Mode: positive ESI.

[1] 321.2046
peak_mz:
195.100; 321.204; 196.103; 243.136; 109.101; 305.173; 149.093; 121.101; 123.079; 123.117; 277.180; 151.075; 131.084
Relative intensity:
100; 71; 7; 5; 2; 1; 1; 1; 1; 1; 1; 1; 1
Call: No annotation. Eluted at 3.8 min.

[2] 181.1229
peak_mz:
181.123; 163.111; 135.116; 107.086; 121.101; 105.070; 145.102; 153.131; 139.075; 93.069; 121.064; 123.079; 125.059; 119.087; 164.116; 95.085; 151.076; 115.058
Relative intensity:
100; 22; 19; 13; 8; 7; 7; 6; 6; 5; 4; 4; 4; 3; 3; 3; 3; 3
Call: Ion formula C11H17O2+; adduct and structure open. Eluted at 4.0 min.
Assigned peaks: m/z 181.123 C11H17O2+ precursor; m/z 151.076 C9H11O2+ (loss of C2H6); m/z 139.075 C8H11O2+ (loss of C3H6); m/z 135.116 C10H15+ (loss of CH2O2); m/z 125.059 C7H9O2+ (loss of C4H8); m/z 121.064 C8H9O+ (loss of C3H8O); m/z 107.086 C8H11+ (loss of C3H6O2); m/z 105.070 C8H9+ (loss of C3H8O2); m/z 95.085 C7H11+ (loss of C4H6O2)

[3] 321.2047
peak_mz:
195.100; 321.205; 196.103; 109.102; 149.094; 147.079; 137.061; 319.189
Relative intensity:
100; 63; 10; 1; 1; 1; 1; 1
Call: Not annotated. Eluted at 3.8 min.

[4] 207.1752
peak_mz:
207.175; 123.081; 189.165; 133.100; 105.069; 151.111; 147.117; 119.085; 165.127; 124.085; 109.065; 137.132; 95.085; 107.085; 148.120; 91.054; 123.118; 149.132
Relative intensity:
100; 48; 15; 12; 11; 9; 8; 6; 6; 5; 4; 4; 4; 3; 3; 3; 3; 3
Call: Ion formula C14H23O+; adduct and structure open. Eluted at 4.6 min.
Assigned peaks: m/z 207.175 C14H23O+ precursor; m/z 189.165 C14H21+ (loss of H2O); m/z 165.127 C11H17O+ (loss of C3H6); m/z 151.111 C10H15O+ (loss of C4H8); m/z 149.132 C11H17+ (loss of C3H6O); m/z 147.117 C11H15+ (loss of C3H8O); m/z 137.132 C10H17+ (loss of C4H6O); m/z 123.118 C9H15+ (loss of C5H8O); m/z 119.085 C9H11+ (loss of C5H12O); m/z 109.065 C7H9O+ (loss of C7H14); m/z 107.085 C8H11+ (loss of C6H12O); m/z 105.069 C8H9+ (loss of C6H14O); m/z 95.085 C7H11+ (loss of C7H12O); m/z 91.054 C7H7+ (loss of C7H16O)

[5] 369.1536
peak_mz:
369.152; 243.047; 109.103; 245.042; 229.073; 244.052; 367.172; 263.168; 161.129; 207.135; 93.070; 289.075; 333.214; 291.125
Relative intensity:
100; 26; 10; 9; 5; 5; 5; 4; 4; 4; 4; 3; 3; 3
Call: Unknown. Eluted at 4.8 min.

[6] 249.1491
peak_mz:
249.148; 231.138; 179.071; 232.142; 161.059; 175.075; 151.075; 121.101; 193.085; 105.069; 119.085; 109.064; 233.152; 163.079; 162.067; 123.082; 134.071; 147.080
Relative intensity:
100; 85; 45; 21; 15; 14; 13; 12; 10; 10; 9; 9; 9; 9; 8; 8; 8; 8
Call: Ion formula C15H21O3+; adduct and structure open. Eluted at 4.0 min.
Assigned peaks: m/z 249.148 C15H21O3+ precursor; m/z 231.138 C15H19O2+ (loss of H2O); m/z 193.085 C11H13O3+ (loss of C4H8); m/z 179.071 C10H11O3+ (loss of C5H10); m/z 175.075 C11H11O2+ (loss of C4H10O); m/z 161.059 C10H9O2+ (loss of C5H12O); m/z 151.075 C9H11O2+ (loss of C6H10O); m/z 147.080 C10H11O+ (loss of C5H10O2); m/z 119.085 C9H11+ (loss of C6H10O3); m/z 109.064 C7H9O+ (loss of C8H12O2)

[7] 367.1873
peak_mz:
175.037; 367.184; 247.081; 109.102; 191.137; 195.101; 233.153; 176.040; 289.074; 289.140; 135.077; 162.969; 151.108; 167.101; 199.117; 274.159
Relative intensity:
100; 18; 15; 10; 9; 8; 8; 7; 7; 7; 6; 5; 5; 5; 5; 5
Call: Ion formula C21H28NaO4+; adduct and structure open. This ion alone may not settle the call. Eluted at 4.6 min.
Assigned peaks: m/z 367.184 C21H28NaO4+ precursor; m/z 289.140 C15H22NaO4+ (loss of C6H6); m/z 195.101 C11H15O3+ (loss of C10H13NaO); m/z 175.037 C8H8NaO3+ (loss of C13H20O); m/z 151.108 C8H16NaO+; m/z 109.102 C8H13+

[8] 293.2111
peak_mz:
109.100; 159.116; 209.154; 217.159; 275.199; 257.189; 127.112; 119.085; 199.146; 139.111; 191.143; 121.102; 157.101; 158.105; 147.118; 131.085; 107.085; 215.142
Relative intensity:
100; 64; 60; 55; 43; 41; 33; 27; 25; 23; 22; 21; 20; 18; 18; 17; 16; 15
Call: Ion formula C18H29O3+; adduct and structure open. Eluted at 3.7 min.
Assigned peaks: m/z 275.199 C18H27O2+ (loss of H2O); m/z 257.189 C18H25O+ (loss of 2 H2O); m/z 217.159 C15H21O+ (loss of C3H8O2); m/z 215.142 C15H19O+ (loss of C3H10O2); m/z 209.154 C13H21O2+ (loss of C5H8O); m/z 159.116 C12H15+ (loss of C6H14O3); m/z 157.101 C12H13+ (loss of C6H16O3); m/z 139.111 C9H15O+ (loss of C9H14O2); m/z 131.085 C10H11+ (loss of C8H18O3); m/z 127.112 C8H15O+ (loss of C10H14O2); m/z 119.085 C9H11+ (loss of C9H18O3); m/z 109.100 C8H13+ (loss of C10H16O3); m/z 107.085 C8H11+ (loss of C10H18O3)

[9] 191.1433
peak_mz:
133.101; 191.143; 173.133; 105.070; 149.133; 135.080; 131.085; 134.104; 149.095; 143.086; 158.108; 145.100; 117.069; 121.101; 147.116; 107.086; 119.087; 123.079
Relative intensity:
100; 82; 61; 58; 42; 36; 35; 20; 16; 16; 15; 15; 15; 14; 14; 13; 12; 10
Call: Ion formula C13H19O+; adduct and structure open. May be an in-source fragment of scan 8. Eluted at 3.7 min.
Assigned peaks: m/z 173.133 C13H17+ (loss of H2O); m/z 158.108 C12H14+•; m/z 149.133 C11H17+ (loss of C2H2O); m/z 149.095 C10H13O+ (loss of C3H6); m/z 147.116 C11H15+ (loss of C2H4O); m/z 143.086 C11H11+ (loss of C2H8O); m/z 131.085 C10H11+ (loss of C3H8O); m/z 119.087 C9H11+ (loss of C4H8O); m/z 117.069 C9H9+ (loss of C4H10O); m/z 107.086 C8H11+ (loss of C5H8O); m/z 105.070 C8H9+ (loss of C5H10O)

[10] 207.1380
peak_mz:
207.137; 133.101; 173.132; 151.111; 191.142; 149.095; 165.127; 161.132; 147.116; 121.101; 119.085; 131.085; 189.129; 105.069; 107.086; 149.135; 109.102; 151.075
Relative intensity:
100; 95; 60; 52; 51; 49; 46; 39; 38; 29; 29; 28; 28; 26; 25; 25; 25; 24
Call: Ion formula C13H19O2+; adduct and structure open. Eluted at 3.7 min.
Assigned peaks: m/z 207.137 C13H19O2+ precursor; m/z 189.129 C13H17O+ (loss of H2O); m/z 165.127 C11H17O+ (loss of C2H2O); m/z 161.132 C12H17+ (loss of CH2O2); m/z 151.111 C10H15O+ (loss of C3H4O); m/z 151.075 C9H11O2+ (loss of C4H8); m/z 149.095 C10H13O+ (loss of C3H6O); m/z 147.116 C11H15+ (loss of C2H4O2); m/z 131.085 C10H11+ (loss of C3H8O2); m/z 119.085 C9H11+ (loss of C4H8O2); m/z 107.086 C8H11+ (loss of C5H8O2); m/z 105.069 C8H9+ (loss of C5H10O2)

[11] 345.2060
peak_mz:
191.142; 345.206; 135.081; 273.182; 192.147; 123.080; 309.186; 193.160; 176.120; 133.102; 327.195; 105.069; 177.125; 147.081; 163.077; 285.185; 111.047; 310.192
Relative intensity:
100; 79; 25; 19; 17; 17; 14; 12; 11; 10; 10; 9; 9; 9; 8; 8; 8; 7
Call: Ion formula C21H29O4+; adduct and structure open. Eluted at 4.6 min.
Assigned peaks: m/z 345.206 C21H29O4+ precursor; m/z 327.195 C21H27O3+ (loss of H2O); m/z 309.186 C21H25O2+ (loss of 2 H2O); m/z 285.185 C19H25O2+ (loss of C2H4O2); m/z 193.160 C13H21O+ (loss of C8H8O3); m/z 176.120 C12H16O+•; m/z 147.081 C10H11O+ (loss of C11H18O3)

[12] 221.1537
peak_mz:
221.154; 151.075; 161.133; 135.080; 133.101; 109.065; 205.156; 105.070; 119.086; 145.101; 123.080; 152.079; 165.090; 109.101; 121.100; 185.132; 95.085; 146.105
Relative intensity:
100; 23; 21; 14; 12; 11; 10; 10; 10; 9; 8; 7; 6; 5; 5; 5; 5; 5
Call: Ion formula C14H21O2+; adduct and structure open. Eluted at 4.1 min.
Assigned peaks: m/z 221.154 C14H21O2+ precursor; m/z 185.132 C14H17+ (loss of 2 H2O); m/z 165.090 C10H13O2+ (loss of C4H8); m/z 161.133 C12H17+ (loss of C2H4O2); m/z 151.075 C9H11O2+ (loss of C5H10); m/z 119.086 C9H11+ (loss of C5H10O2); m/z 109.101 C8H13+ (loss of C6H8O2); m/z 109.065 C7H9O+ (loss of C7H12O); m/z 105.070 C8H9+ (loss of C6H12O2); m/z 95.085 C7H11+ (loss of C7H10O2)

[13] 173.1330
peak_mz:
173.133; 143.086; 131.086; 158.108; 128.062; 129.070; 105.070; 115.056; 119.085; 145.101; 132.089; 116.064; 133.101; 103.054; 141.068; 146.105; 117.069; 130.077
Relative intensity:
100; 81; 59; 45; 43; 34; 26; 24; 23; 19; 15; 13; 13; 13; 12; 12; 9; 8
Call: Ion formula C13H17+; adduct and structure open. Eluted at 3.7 min.
Assigned peaks: m/z 173.133 C13H17+ precursor; m/z 158.108 C12H14+•; m/z 143.086 C11H11+ (loss of C2H6); m/z 131.086 C10H11+ (loss of C3H6); m/z 130.077 C10H10+•; m/z 129.070 C10H9+ (loss of C3H8); m/z 119.085 C9H11+ (loss of C4H6); m/z 105.070 C8H9+ (loss of C5H8); m/z 103.054 C8H7+ (loss of C5H10)

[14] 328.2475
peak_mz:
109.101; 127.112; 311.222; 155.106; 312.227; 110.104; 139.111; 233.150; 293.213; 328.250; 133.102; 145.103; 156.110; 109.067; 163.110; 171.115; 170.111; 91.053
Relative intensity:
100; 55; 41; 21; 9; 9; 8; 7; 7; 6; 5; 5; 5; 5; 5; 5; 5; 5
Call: Likely formula C18H30O4 ([M+NH4]+, ion C18H34NO4+). Eluted at 4.0 min.
Assigned peaks: m/z 328.250 C18H34NO4+ precursor; m/z 311.222 C18H31O4+ (loss of NH3); m/z 293.213 C18H29O3+ (loss of H2O + NH3); m/z 155.106 C9H15O2+ (loss of C9H19NO2); m/z 139.111 C9H15O+ (loss of C9H19NO3); m/z 127.112 C8H15O+; m/z 109.101 C8H13+; m/z 91.053 C7H7+

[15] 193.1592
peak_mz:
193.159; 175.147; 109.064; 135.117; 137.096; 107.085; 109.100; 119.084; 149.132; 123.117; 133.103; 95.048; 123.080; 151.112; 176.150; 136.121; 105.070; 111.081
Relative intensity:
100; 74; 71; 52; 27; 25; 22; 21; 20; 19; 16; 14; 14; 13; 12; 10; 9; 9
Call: Ion formula C13H21O+; adduct and structure open. Eluted at 4.9 min.
Assigned peaks: m/z 193.159 C13H21O+ precursor; m/z 175.147 C13H19+ (loss of H2O); m/z 151.112 C10H15O+ (loss of C3H6); m/z 149.132 C11H17+ (loss of C2H4O); m/z 137.096 C9H13O+ (loss of C4H8); m/z 135.117 C10H15+ (loss of C3H6O); m/z 123.117 C9H15+ (loss of C4H6O); m/z 119.084 C9H11+ (loss of C4H10O); m/z 111.081 C7H11O+ (loss of C6H10); m/z 109.100 C8H13+ (loss of C5H8O); m/z 109.064 C7H9O+ (loss of C6H12); m/z 107.085 C8H11+ (loss of C5H10O); m/z 105.070 C8H9+ (loss of C5H12O); m/z 95.048 C6H7O+ (loss of C7H14)
Ranked candidates for C13H20O [M+H]+: 0.39 Ionone, CC(=O)C=CC1C(C)=CCCC1(C)C; 0.10 pseudoionone, CC(=O)C=CC=C(C)CCC=C(C)C; 0.04 7-methyl-4-propan-2-yl-1,3,3a,4,5,7a-hexahydroinden-2-one, CC1=CCC(C(C)C)C2CC(=O)CC12; 0.47 other

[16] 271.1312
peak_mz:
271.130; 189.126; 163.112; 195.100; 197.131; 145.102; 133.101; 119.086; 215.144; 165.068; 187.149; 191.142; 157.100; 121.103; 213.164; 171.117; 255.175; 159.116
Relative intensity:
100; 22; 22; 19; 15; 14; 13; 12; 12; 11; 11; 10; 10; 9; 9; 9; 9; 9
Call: Likely formula C15H20O3 ([M+Na]+, ion C15H20NaO3+). Eluted at 4.0 min.
Assigned peaks: m/z 271.130 C15H20NaO3+ precursor; m/z 195.100 C9H16NaO3+ (loss of C6H4); m/z 189.126 C11H18NaO+ (loss of C4H2O2); m/z 187.149 C14H19+ (loss of CHNaO3); m/z 171.117 C13H15+ (loss of C2H5NaO3); m/z 159.116 C12H15+ (loss of C3H5NaO3); m/z 119.086 C9H11+ (loss of C6H9NaO3)

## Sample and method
Species: Cyanobacteria
Instrument: maXis
Project: Cyanobacteria Plate 32 33 34
